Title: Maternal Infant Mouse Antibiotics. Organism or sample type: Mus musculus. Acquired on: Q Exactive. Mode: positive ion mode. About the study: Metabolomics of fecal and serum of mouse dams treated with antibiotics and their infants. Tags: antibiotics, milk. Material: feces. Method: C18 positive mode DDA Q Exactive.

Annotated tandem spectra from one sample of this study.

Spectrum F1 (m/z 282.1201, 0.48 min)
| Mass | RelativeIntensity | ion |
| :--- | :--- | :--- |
| 70.066 | 27 |  |
| 74.060 | 32 |  |
| 84.081 | 22 |  |
| 117.055 | 40 |  |
| 120.081 | 62 | C8H10N+ |
| 121.065 | 174 | C8H9O+ |
| 137.046 | 278 | C5H5N4O+ |
| 166.073 | 999 | C6H8N5O+ |
| 167.076 | 61 |  |
| 264.123 | 92 |  |
What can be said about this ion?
Ion C11H16N5O4+, likely [M+H]+ of C11H15N5O4; structure open.

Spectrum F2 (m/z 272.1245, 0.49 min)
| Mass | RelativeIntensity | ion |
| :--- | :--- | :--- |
| 70.066 | 727 | C4H8N+ |
| 72.081 | 327 | C4H10N+ |
| 84.081 | 168 | C5H10N+ |
| 116.071 | 122 | C5H10NO2+ |
| 127.050 | 301 | C5H7N2O2+ |
| 127.087 | 999 | C6H11N2O+ |
| 155.082 | 392 | C7H11N2O2+ |
| 197.092 | 717 | C9H13N2O3+ (C2H5NO2 lost) |
| 226.083 | 245 | C9H12N3O4+ (C2H6O lost) |
| 226.119 | 518 | C10H16N3O3+ (CH2O2 lost) |
What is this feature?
Ion C11H18N3O5+, likely [M+H]+ of C11H17N3O5; structure open.
Structure candidates for C11H17N3O5 [M+H]+, most likely first: CC(C)C1N=C(O)C(CC(=O)NCC(=O)O)N=C1O (in silico): 0.17 | not listed: 0.83

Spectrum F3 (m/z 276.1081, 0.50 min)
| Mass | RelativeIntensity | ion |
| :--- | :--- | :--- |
| 70.066 | 57 | C4H8N+ |
| 98.060 | 59 | C5H8NO+ |
| 116.071 | 111 | C5H10NO2+ |
| 126.055 | 160 | C6H8NO2+ |
| 138.055 | 999 | C7H8NO2+ |
| 139.058 | 71 |  |
| 144.066 | 200 | C6H10NO3+ |
| 158.118 | 67 | C8H16NO2+ |
| 168.066 | 118 | C8H10NO3+ |
| 186.076 | 89 | C8H12NO4+ (C3H6O3 lost) |
Identity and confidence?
The ion is C11H18NO7+.

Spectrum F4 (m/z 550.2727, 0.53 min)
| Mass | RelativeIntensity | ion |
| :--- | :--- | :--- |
| 84.045 | 362 | C4H6NO+ |
| 86.097 | 409 | C5H12N+ |
| 126.055 | 943 | C6H8NO2+ |
| 138.055 | 117 | C7H8NO2+ |
| 155.118 | 160 | C8H15N2O+ |
| 166.087 | 126 | C9H12NO2+ |
| 183.113 | 141 | C9H15N2O2+ |
| 200.140 | 999 | C9H18N3O2+ |
| 204.087 | 222 | C8H14NO5+ |
| 228.135 | 621 | C10H18N3O3+ |
Best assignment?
Ion C22H40N5O11+, likely [M+H]+ of C22H39N5O11; structure open.
Structure candidates for C22H39N5O11 [M+H]+, most likely first: CCC(C)C(NC(=O)C(N)CC(=O)NC1OC(CO)C(O)C(O)C1NC(C)=O)C(=O)NC(C(=O)O)C(C)O (in silico): 0.08 | CCC(C)C(NC(=O)C(N)CC(N)=O)C(=O)NC(C(=O)O)C(C)OC1OC(CO)C(O)C(O)C1NC(C)=O (in silico): 0.03 | not listed: 0.89

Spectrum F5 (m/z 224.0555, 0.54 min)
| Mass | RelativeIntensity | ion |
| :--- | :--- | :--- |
| 121.065 | 43 | C8H9O+ |
| 132.081 | 73 |  |
| 162.055 | 999 | C9H8NO2+ (CH2O3 lost) |
| 163.059 | 101 |  |
| 178.050 | 25 |  |
| 178.087 | 140 |  |
| 206.118 | 58 |  |
Which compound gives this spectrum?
Ion C10H10NO5+, likely [M+H]+ of C10H9NO5; structure open.
Structure candidates for C10H9NO5 [M+H]+, most likely first: 2,3-dihydro-3,5-dihydroxy-2-oxo-3-indoleacetic acid, O=C(O)CC1(O)C(=O)Nc2ccc(O)cc21: 0.40 | CC1(OC(=O)O)CC2=CC(=O)C(=O)C=C2N1: 0.05 | 4,6-dihydroxy-2-oxo-1,3-dihydroquinoline-4-carboxylic acid, O=C1CC(O)(C(=O)O)c2cc(O)ccc2N1: 0.04 | not listed: 0.51

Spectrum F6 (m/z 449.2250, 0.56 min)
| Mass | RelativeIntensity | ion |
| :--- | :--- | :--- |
| 84.045 | 356 | C4H6NO+ |
| 86.097 | 123 | C5H12N+ |
| 126.055 | 999 | C6H8NO2+ |
| 166.087 | 172 | C9H12NO2+ |
| 187.108 | 154 | C8H15N2O3+ |
| 200.139 | 121 | C9H18N3O2+ |
| 204.087 | 179 | C8H14NO5+ |
| 212.092 | 283 | C10H14NO4+ |
| 229.119 | 330 | C10H17N2O4+ |
| 246.145 | 393 | C10H20N3O4+ |
What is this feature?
Ion C18H33N4O9+, likely [M+H]+ of C18H32N4O9; structure open.
Structure candidates for C18H32N4O9 [M+H]+, most likely first: CC(=O)NC1C(NC(=O)CC(N)C(=O)NC(CC(C)C)C(=O)O)OC(CO)C(O)C1O (in silico): 0.10 | CCC(C)C(NC(=O)C(N)CC(=O)NC1OC(CO)C(O)C(O)C1NC(C)=O)C(=O)O (in silico): 0.03 | not listed: 0.87

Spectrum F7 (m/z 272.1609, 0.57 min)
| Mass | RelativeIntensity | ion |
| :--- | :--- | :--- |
| 70.065 | 488 | C4H8N+ |
| 72.081 | 714 | C4H10N+ |
| 84.044 | 159 | C4H6NO+ |
| 86.096 | 469 | C5H12N+ |
| 116.071 | 887 | C5H10NO2+ |
| 155.045 | 204 | C6H7N2O3+ |
| 157.134 | 470 | C8H17N2O+ |
| 185.129 | 170 | C9H17N2O2+ (C3H5NO2 lost) |
| 209.092 | 156 | C10H13N2O3+ (C2H9NO lost) |
| 227.103 | 999 | C10H15N2O4+ (C2H7N lost) |
Annotation?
Ion C12H22N3O4+, likely [M+H]+ of C12H21N3O4; structure open.

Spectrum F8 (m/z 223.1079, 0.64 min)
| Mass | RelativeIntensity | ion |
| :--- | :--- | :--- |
| 93.070 | 58 | C7H9+ |
| 106.065 | 90 | C7H8N+ |
| 120.081 | 999 | C8H10N+ |
| 121.084 | 87 |  |
| 123.044 | 289 | C7H7O2+ |
| 135.044 | 104 | C8H7O2+ (C3H8N2O lost) |
| 152.071 | 159 | C8H10NO2+ (C3H5NO lost) |
| 165.055 | 306 | C9H9O3+ (C2H6N2 lost) |
| 178.050 | 74 | C9H8NO3+ (C2H7N lost) |
| 178.086 | 68 | C10H12NO2+ (CH3NO lost) |
Best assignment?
Ion C11H15N2O3+, likely [M+H]+ of C11H14N2O3; structure open.

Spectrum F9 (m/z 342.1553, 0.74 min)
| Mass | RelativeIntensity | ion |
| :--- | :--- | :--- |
| 105.034 | 461 | C7H5O+ |
| 112.051 | 896 |  |
| 116.071 | 100 | C5H10NO2+ |
| 121.065 | 999 | C8H9O+ |
| 126.055 | 98 | C6H8NO2+ |
| 147.055 | 105 |  |
| 163.076 | 704 | C10H11O2+ |
| 190.061 | 385 |  |
| 306.134 | 154 | C16H20NO5+ (2 H2O lost) |
| 324.144 | 488 | C16H22NO6+ (H2O lost) |
What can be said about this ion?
Ion C16H24NO7+, likely [M+H]+ of C16H23NO7; structure open.

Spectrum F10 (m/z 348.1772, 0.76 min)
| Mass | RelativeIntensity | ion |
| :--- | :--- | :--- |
| 70.066 | 101 | C4H8N+ |
| 74.060 | 110 | C3H8NO+ |
| 84.081 | 85 | C5H10N+ |
| 86.097 | 722 | C5H12N+ |
| 120.066 | 123 | C4H10NO3+ |
| 201.123 | 999 | C9H17N2O3+ |
| 202.127 | 95 |  |
| 229.118 | 133 | C10H17N2O4+ |
| 286.086 | 138 |  |
| 331.129 | 113 |  |
Best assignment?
Ion C14H26N3O7+, likely [M+H]+ of C14H25N3O7; structure open.
Structure candidates for C14H25N3O7 [M+H]+, most likely first: Asp-Leu-Thr, CC(C)CC(NC(=O)C(N)CC(=O)O)C(=O)NC(C(=O)O)C(C)O: 0.19 | Asp-Ile-Thr, CCC(C)C(NC(=O)C(N)CC(=O)O)C(=O)NC(C(=O)O)C(C)O: 0.13 | not listed: 0.68

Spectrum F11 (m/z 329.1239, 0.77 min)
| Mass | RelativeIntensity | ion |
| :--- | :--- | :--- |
| 70.066 | 213 | C4H8N+ |
| 72.081 | 238 | C4H10N+ |
| 103.075 | 184 | C5H11O2+ |
| 110.071 | 999 | C5H8N3+ |
| 116.071 | 484 | C5H10NO2+ |
| 121.065 | 469 | C8H9O+ |
| 146.060 | 213 | C9H8NO+ |
| 156.077 | 337 | C6H10N3O2+ |
| 180.088 | 354 |  |
| 283.119 | 315 | C15H15N4O2+ (CH2O2 lost) |
Annotation?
Ion C16H17N4O4+, likely [M+H]+ of C16H16N4O4; structure open.

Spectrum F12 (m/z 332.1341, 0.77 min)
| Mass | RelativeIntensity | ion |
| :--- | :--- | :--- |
| 69.034 | 106 | C4H5O+ |
| 85.029 | 996 | C4H5O2+ |
| 97.029 | 278 | C5H5O2+ |
| 107.049 | 320 | C7H7O+ |
| 127.039 | 340 | C6H7O3+ |
| 145.050 | 418 | C6H9O4+ |
| 149.060 | 999 | C9H9O2+ |
| 150.063 | 88 |  |
| 153.055 | 161 | C8H9O3+ |
| 180.087 | 146 | C6H14NO5+ |
What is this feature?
The ion is C14H22NO8+.

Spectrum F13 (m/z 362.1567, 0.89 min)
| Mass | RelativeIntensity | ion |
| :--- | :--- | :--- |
| 86.097 | 999 | C5H12N+ |
| 88.039 | 593 | C3H6NO2+ |
| 130.050 | 291 | C5H8NO3+ |
| 132.102 | 487 | C6H14NO2+ |
| 158.045 | 440 | C6H8NO4+ |
| 163.076 | 238 | C10H11O2+ |
| 164.079 | 227 |  |
| 185.056 | 620 | C7H9N2O4+ |
| 203.066 | 224 | C7H11N2O5+ |
| 231.061 | 629 | C8H11N2O6+ |
Best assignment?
Ion C14H24N3O8+, likely [M+H]+ of C14H23N3O8; structure open.
Structure candidates for C14H23N3O8 [M+H]+, most likely first: Asp-Asp-Ile, CCC(C)C(NC(=O)C(CC(=O)O)NC(=O)C(N)CC(=O)O)C(=O)O: 0.12 | Asp-Asp-Leu, CC(C)CC(NC(=O)C(CC(=O)O)NC(=O)C(N)CC(=O)O)C(=O)O: 0.11 | not listed: 0.77

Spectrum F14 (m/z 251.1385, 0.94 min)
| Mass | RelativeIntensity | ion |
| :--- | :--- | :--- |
| 70.066 | 104 | C4H8N+ |
| 88.076 | 85 | C4H10NO+ |
| 105.102 | 106 | C4H13N2O+ |
| 137.060 | 70 | C8H9O2+ |
| 138.053 | 109 |  |
| 147.044 | 999 | C9H7O2+ |
| 148.048 | 112 |  |
| 204.102 | 99 | C12H14NO2+ (CH5NO lost) |
| 233.129 | 161 | C13H17N2O2+ (H2O lost) |
| 251.138 | 347 | C13H19N2O3+ (precursor) |
Which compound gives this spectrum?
Ion C13H19N2O3+, likely [M+H]+ of C13H18N2O3; structure open.
Structure candidates for C13H18N2O3 [M+H]+, most likely first: 1-Coumaroyl-2-hydroxyputrescine, NCCC(O)CNC(=O)C=Cc1ccc(O)cc1: 0.33 | not listed: 0.67

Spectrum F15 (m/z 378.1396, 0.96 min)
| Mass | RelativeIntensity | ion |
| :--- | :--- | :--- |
| 70.066 | 112 |  |
| 84.081 | 106 |  |
| 85.029 | 137 | C4H5O2+ |
| 86.097 | 82 |  |
| 123.044 | 128 | C7H7O2+ |
| 140.047 | 511 | C7H8O3+• |
| 155.070 | 676 | C8H11O3+ |
| 181.050 | 113 | C9H9O4+ |
| 199.060 | 999 | C9H11O5+ |
| 200.064 | 99 |  |
Annotation?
The ion is C15H24NO10+. Likely class: Tannins.

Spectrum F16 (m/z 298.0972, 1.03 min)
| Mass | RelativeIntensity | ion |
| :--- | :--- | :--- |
| 61.011 | 73 | C2H5S+ |
| 70.065 | 44 |  |
| 97.029 | 81 | C5H5O2+ |
| 136.062 | 999 | C5H6N5+ |
| 137.065 | 54 |  |
| 145.032 | 45 | C6H9O2S+ |
| 146.060 | 33 |  |
| 155.118 | 123 |  |
| 183.113 | 222 |  |
| 298.097 | 62 | C11H16N5O3S+ (precursor) |
Best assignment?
[M+H]+ of C11H15N5O3S. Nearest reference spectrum 5'-methylthioadenosine, CSCC1OC(n2cnc3c(N)ncnc32)C(O)C1O; the fit is partial, so an isomer is as likely.

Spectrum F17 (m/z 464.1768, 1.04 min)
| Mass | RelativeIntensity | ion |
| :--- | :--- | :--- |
| 57.034 | 232 | C3H5O+ |
| 69.034 | 429 | C4H5O+ |
| 73.029 | 928 | C3H5O2+ |
| 85.029 | 880 | C4H5O2+ |
| 97.029 | 999 | C5H5O2+ |
| 107.049 | 265 | C7H7O+ |
| 115.039 | 941 | C5H7O3+ |
| 127.039 | 419 | C6H7O3+ |
| 145.050 | 443 | C6H9O4+ |
| 188.071 | 250 | C11H10NO2+ |
Best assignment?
The ion is C19H30NO12+.

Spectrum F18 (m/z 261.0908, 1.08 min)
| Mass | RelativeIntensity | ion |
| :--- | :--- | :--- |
| 56.050 | 267 | C3H6N+ |
| 84.045 | 919 | C4H6NO+ |
| 86.097 | 622 | C5H12N+ |
| 104.053 | 341 | C4H10NS+ |
| 130.050 | 196 | C5H8NO3+ |
| 132.102 | 391 | C6H14NO2+ |
| 133.032 | 392 | C5H9O2S+ |
| 150.059 | 845 | C5H12NO2S+ |
| 167.082 | 999 | C8H11N2O2+ (C2H6O2S lost) |
| 213.087 | 596 | C9H13N2O4+ (CH4S lost) |
What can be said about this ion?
Ion C10H17N2O4S+, likely [M+H]+ of C10H16N2O4S; structure open.
Structure candidates for C10H16N2O4S [M+H]+, most likely first: PyroGlu-Met, CSCCC(NC(=O)C1CCC(=O)N1)C(=O)O: 0.30 | not listed: 0.70

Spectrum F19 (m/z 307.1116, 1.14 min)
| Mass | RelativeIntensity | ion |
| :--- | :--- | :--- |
| 87.027 | 135 | C4H7S+ |
| 91.054 | 157 | C7H7+ |
| 106.065 | 348 | C7H8N+ |
| 128.053 | 137 | C6H10NS+ |
| 147.092 | 366 | C9H11N2+ |
| 175.087 | 432 | C10H11N2O+ |
| 189.069 | 409 | C7H13N2O2S+ |
| 261.106 | 223 | C14H17N2OS+ (CH2O2 lost) |
| 262.090 | 152 | C14H16NO2S+ (CH3NO lost) |
| 307.112 | 999 | C15H19N2O3S+ (precursor) |
What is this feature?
Ion formula probably C15H19N2O3S+.

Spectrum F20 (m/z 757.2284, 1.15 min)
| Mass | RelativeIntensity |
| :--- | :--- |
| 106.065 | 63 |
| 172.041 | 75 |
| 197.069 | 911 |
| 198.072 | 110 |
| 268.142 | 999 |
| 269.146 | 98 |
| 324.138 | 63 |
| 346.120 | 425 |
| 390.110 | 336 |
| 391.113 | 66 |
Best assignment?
Unknown.

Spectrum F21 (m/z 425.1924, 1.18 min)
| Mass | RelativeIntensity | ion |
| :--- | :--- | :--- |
| 70.066 | 602 | C4H8N+ |
| 81.034 | 186 | C5H5O+ |
| 86.097 | 131 | C5H12N+ |
| 196.097 | 182 | C10H14NO3+ |
| 214.108 | 267 | C10H16NO4+ |
| 263.139 | 155 | C14H19N2O3+ |
| 341.152 | 123 |  |
| 389.171 | 999 | C20H25N2O6+ (2 H2O lost) |
| 390.174 | 198 |  |
| 407.182 | 121 | C20H27N2O7+ (H2O lost) |
Annotation?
Ion C20H29N2O8+, likely [M+H]+ of C20H28N2O8; structure open.
Structure candidates for C20H28N2O8 [M+H]+, most likely first: O=C(O)C(Cc1ccccc1)NC(=O)C1CCCN1CC(=O)C(O)C(O)C(O)CO (in silico): 0.10 | O=C(O)C(Cc1ccccc1)NC(=O)C1CCCN1CC1(O)OC(CO)C(O)C1O (in silico): 0.09 | not listed: 0.81

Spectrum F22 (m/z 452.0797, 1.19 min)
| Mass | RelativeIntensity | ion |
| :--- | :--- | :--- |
| 70.066 | 720 | C4H8N+ |
| 116.071 | 304 | C5H10NO2+ |
| 120.081 | 219 | C8H10N+ |
| 207.044 | 459 |  |
| 213.123 | 999 | C10H17N2O3+ |
| 235.040 | 280 |  |
| 283.061 | 186 | C8H15N2O7S+ |
| 288.066 | 305 | C10H14N3O5S+ |
| 306.076 | 408 | C10H16N3O6S+ |
| 362.085 | 491 | C13H20N3O5S2+ (C2H2O4 lost) |
Best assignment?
Best formula C15H21N3O9S2 as [M+H]+; not identified further.

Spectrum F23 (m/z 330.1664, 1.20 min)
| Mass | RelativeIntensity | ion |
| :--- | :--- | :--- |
| 60.045 | 111 | C2H6NO+ |
| 72.081 | 43 | C4H10N+ |
| 84.045 | 75 | C4H6NO+ |
| 86.097 | 189 | C5H12N+ |
| 105.034 | 69 | C7H5O+ |
| 106.050 | 425 | C3H8NO3+ |
| 129.066 | 96 | C5H9N2O2+ |
| 149.060 | 999 | C9H9O2+ |
| 187.108 | 55 | C8H15N2O3+ |
| 197.129 | 260 | C10H17N2O2+ |
What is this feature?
Ion C14H24N3O6+, likely [M+H]+ of C14H23N3O6; structure open.
Structure candidates, most likely first: CC(C)CC(NC(=O)C1CCC(=O)N1)C(=O)NC(CO)C(=O)O as [M+H]+ (in silico): 0.09 | Glu-Leu-Ser, CC(C)CC(NC(=O)C(N)CCC(=O)O)C(=O)NC(CO)C(=O)O as [M+H-H2O]+: 0.06 | not listed: 0.85

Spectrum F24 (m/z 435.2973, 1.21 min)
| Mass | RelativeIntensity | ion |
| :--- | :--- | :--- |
| 100.076 | 111 | C5H10NO+ |
| 112.112 | 202 | C7H14N+ |
| 129.139 | 178 | C7H17N2+ |
| 171.149 | 112 | C9H19N2O+ |
| 191.070 | 999 | C11H11O3+ |
| 192.074 | 103 |  |
| 248.128 | 165 | C14H18NO3+ |
| 256.202 | 96 | C13H26N3O2+ |
| 271.213 | 197 | C13H27N4O2+ |
| 435.297 | 734 | C23H39N4O4+ (precursor) |
What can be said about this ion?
Formula only (level 4): C23H38N4O4, [M+H]+.

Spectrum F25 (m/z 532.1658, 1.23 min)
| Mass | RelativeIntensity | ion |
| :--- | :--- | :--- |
| 70.065 | 106 | C4H8N+ |
| 85.029 | 115 | C4H5O2+ |
| 127.039 | 79 | C6H7O3+ |
| 146.060 | 92 | C9H8NO+ |
| 162.055 | 999 | C9H8NO2+ |
| 163.058 | 104 |  |
| 190.050 | 352 | C10H8NO3+ |
| 192.066 | 58 | C10H10NO3+ |
| 208.061 | 732 | C10H10NO4+ |
| 209.065 | 74 |  |
Identity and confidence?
Ion C22H30NO14+, likely [M+H]+ of C22H29NO14; structure open.

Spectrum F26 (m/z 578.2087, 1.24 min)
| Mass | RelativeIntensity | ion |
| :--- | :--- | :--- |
| 70.065 | 178 | C4H8N+ |
| 85.029 | 693 | C4H5O2+ |
| 97.029 | 273 | C5H5O2+ |
| 103.039 | 530 | C4H7O3+ |
| 109.029 | 190 | C6H5O2+ |
| 110.060 | 560 | C6H8NO+ |
| 127.039 | 999 | C6H7O3+ |
| 145.050 | 380 | C6H9O4+ |
| 152.071 | 263 | C8H10NO2+ |
| 200.071 | 470 | C12H10NO2+ |
Annotation?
The ion is C24H36NO15+.

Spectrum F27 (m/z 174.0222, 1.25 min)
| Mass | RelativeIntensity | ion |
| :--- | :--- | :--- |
| 58.995 | 28 |  |
| 86.006 | 999 | C3H4NS+ (C3H4O3 lost) |
| 87.009 | 34 |  |
| 95.086 | 29 |  |
| 128.017 | 971 | C5H6NOS+ (CH2O2 lost) |
| 129.020 | 60 |  |
| 132.012 | 466 | C4H6NO2S+ (C2H2O lost) |
| 146.060 | 35 |  |
| 147.092 | 27 |  |
| 174.022 | 595 | C6H8NO3S+ (precursor) |
What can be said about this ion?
Ion C6H8NO3S+, likely [M+H]+ of C6H7NO3S; structure open.
Structure candidates for C6H7NO3S [M+H]+, most likely first: CC(=O)C1=NC(C(=O)O)CS1 (in silico): 0.21 | 7-oxo-4-thia-1-azabicyclo[3.2.0]heptane-2-carboxylic acid, O=C(O)C1CSC2CC(=O)N21: 0.07 | not listed: 0.72

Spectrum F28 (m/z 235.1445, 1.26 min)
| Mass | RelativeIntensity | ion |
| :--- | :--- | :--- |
| 70.066 | 23 |  |
| 72.081 | 142 |  |
| 89.108 | 99 | C4H13N2+ |
| 119.049 | 25 | C8H7O+ |
| 147.044 | 999 | C9H7O2+ (C4H12N2 lost) |
| 148.048 | 99 |  |
| 218.118 | 204 | C13H16NO2+ (NH3 lost) |
| 219.121 | 29 |  |
| 235.144 | 222 | C13H19N2O2+ (precursor) |
Best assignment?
[M+H]+ of C13H18N2O2. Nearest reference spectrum Coumaroyl putrescin, NCCCCNC(=O)C=Cc1ccc(O)cc1; the fit is partial, so an isomer is as likely.

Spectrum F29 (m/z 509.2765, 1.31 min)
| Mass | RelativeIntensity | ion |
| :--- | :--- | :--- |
| 70.066 | 122 | C4H8N+ |
| 72.081 | 76 | C4H10N+ |
| 84.081 | 150 | C5H10N+ |
| 112.112 | 880 | C7H14N+ |
| 129.139 | 999 | C7H17N2+ |
| 155.118 | 95 | C8H15N2O+ |
| 307.060 | 68 | C18H11O5+ |
| 364.118 | 253 | C21H18NO5+ |
| 435.192 | 105 | C25H27N2O5+ (C3H10N2 lost) |
| 509.276 | 185 | C28H37N4O5+ (precursor) |
What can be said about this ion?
Ion C28H37N4O5+, likely [M+H]+ of C28H36N4O5; structure open.

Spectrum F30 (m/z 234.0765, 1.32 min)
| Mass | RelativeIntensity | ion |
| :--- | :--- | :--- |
| 72.081 | 90 |  |
| 90.055 | 218 |  |
| 147.044 | 610 | C9H7O2+ (C3H5NO2 lost) |
| 181.086 | 135 |  |
| 188.071 | 730 | C11H10NO2+ (CH2O2 lost) |
| 189.074 | 95 |  |
| 216.066 | 692 | C12H10NO3+ (H2O lost) |
| 217.069 | 89 |  |
| 218.118 | 152 |  |
| 234.076 | 999 | C12H12NO4+ (precursor) |
What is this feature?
Ion formula probably C12H12NO4+.
